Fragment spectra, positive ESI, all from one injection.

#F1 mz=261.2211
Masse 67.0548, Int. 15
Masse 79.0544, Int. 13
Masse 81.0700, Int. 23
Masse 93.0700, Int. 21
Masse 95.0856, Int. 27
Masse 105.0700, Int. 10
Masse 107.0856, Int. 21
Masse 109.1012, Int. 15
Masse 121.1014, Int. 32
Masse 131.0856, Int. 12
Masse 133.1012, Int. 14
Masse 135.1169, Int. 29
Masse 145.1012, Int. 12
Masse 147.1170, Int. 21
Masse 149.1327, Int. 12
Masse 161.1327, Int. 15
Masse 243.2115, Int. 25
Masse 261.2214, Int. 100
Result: Composition C18H29O+; not identified further. Class: Fatty Acyls. Confidence 1.00. Observed at 4.3 min.

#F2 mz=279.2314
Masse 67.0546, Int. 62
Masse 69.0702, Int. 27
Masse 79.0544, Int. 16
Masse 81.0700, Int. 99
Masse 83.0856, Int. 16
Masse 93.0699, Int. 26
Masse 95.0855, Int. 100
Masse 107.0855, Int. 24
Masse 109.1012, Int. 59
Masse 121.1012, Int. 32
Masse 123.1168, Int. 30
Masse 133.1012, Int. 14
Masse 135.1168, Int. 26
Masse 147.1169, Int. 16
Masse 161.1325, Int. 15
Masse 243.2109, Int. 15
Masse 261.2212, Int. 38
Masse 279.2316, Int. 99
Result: Assigned ions: 109.1012 C8H13+, 95.0855 C7H11+, 81.0700 C6H9+, 67.0546 C5H7+. Composition C18H31O2+; not identified further. Confidence 1.00. Observed at 4.3 min.

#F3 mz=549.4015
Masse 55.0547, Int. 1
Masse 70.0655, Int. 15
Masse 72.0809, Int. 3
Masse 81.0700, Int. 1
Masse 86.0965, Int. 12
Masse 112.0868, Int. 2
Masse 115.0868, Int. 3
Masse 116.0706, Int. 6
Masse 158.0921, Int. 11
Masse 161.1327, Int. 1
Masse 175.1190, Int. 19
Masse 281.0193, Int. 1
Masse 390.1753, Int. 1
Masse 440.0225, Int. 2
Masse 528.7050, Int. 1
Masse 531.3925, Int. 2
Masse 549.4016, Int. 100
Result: Likely formula C30H52N4O5 ([M+H]+, ion C30H53N4O5+). Confidence 0.95. Observed at 4.4 min.

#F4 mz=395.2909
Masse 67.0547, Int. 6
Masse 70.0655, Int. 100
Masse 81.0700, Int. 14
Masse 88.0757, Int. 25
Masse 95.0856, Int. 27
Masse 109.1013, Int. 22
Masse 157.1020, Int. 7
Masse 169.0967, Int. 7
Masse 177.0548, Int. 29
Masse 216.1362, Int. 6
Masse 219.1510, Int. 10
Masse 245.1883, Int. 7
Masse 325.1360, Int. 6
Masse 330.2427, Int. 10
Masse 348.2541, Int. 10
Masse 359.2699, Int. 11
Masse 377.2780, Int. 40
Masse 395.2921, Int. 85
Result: Fragments: 177.0548 C10H9O3+, 95.0856 C7H11+, 70.0655 C4H8N+. Composition C22H39N2O4+; not identified further. Confidence 0.98. Observed at 4.3 min.

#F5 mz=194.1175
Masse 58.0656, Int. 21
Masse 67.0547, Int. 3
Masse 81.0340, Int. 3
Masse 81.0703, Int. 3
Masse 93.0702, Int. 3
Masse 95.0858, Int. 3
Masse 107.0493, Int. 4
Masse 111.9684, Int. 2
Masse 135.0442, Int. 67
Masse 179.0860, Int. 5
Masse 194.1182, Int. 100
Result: Composition C11H16NO2+; not identified further. Confidence 1.00. Observed at 4.3 min.
Candidates for C11H16NO2 [M]+, with the chance of each: (4-carboxyphenyl)methyl-trimethylazanium, C[N+](C)(C)Cc1ccc(C(=O)O)cc1 (0.30) | none of these (0.70)

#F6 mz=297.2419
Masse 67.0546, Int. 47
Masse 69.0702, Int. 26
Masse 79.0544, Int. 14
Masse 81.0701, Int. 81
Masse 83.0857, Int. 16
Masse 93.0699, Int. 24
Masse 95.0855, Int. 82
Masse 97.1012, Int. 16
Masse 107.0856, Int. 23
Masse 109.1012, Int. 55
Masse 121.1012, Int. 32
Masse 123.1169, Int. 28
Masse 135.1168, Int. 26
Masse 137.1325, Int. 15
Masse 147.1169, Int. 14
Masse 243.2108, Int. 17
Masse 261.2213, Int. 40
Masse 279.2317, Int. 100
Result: Composition C18H33O3+; not identified further. Confidence 1.00. Observed at 4.3 min.

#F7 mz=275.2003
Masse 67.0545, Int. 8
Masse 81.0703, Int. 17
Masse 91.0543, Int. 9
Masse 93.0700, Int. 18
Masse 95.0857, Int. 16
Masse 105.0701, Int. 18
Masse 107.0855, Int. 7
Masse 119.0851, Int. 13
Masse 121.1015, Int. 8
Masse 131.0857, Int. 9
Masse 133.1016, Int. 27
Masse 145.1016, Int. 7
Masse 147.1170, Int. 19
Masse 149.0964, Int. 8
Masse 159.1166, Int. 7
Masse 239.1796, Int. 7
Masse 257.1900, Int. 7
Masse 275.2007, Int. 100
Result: Composition C18H27O2+; not identified further. Class: Fatty Acyls. Confidence 1.00. Observed at 4.3 min.

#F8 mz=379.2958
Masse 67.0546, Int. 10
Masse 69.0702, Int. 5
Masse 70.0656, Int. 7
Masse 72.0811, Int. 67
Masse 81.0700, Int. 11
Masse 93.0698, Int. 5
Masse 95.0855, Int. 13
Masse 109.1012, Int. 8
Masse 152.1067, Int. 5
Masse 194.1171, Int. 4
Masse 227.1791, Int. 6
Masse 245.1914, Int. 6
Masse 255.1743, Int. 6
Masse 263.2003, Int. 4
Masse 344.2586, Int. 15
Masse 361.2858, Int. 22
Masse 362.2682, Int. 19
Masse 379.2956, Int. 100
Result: Composition C22H39N2O3+; not identified further. Confidence 0.98. Observed at 4.4 min.

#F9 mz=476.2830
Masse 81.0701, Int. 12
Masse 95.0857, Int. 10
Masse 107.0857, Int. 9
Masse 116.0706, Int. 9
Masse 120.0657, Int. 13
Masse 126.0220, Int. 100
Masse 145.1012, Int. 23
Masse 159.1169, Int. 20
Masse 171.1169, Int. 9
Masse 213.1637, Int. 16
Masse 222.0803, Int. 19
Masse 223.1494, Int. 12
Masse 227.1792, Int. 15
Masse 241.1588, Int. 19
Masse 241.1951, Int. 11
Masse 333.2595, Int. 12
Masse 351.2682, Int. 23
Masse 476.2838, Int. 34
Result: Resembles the [M+H-2H2O]+ spectrum of (((7a,12b)-7,12-dihydroxy-24-oxocholan-24-yl)amino)ethanesulfonic acid (CC(CCC(=O)NCCS(=O)(=O)O)C1CCC2C3C(O)CC4CCCCC4(C)C3CC(O)C12C, m/z 464.2829); the precursor differs by +C. (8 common, 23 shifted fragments) Ion formula C27H42NO4S+. Treat the relationship as a lead only. Observed at 4.4 min.

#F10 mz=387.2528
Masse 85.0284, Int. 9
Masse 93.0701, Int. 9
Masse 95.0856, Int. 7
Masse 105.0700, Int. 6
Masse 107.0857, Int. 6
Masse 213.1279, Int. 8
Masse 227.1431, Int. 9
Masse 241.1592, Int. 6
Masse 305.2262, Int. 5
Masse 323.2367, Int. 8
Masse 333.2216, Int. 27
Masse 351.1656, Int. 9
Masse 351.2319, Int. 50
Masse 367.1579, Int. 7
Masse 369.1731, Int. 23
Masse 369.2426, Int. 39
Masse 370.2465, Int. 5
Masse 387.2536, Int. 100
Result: Composition C24H35O4+; not identified further. Class: Steroids and steroid derivatives. Confidence 1.00. Observed at 4.3 min.

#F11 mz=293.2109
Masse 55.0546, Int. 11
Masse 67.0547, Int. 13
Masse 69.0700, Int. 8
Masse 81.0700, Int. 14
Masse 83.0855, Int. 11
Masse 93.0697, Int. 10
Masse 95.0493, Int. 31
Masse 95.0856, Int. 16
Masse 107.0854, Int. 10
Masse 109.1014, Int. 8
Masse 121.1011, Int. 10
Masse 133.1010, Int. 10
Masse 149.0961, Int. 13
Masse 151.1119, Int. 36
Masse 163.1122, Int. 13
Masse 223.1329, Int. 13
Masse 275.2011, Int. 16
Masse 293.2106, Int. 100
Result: Composition C18H29O3+; not identified further. Confidence 1.00. Observed at 4.3 min.

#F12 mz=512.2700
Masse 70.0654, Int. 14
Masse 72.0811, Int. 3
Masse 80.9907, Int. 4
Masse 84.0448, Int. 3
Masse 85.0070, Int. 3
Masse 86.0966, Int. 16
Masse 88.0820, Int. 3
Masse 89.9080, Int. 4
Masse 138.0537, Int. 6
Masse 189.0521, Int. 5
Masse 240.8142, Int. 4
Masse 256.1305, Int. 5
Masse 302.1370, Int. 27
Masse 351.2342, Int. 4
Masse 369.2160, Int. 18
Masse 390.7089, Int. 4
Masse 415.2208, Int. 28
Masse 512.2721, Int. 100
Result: Likely formula C26H39N3O6 ([M+Na]+, ion C26H39N3NaO6+). Class: Carboxylic acids and derivatives. Confidence 0.92. Observed at 4.5 min.

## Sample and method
Source: Mus musculus
MS platform: Q Exactive
This injection: extract: methanol-water (1:1); material: jejunum; method: reverse phase C18, positive ESI, Q Exactive
Dataset: ABX 3D Mouse Plates 1-16
Keywords: 3DMouse
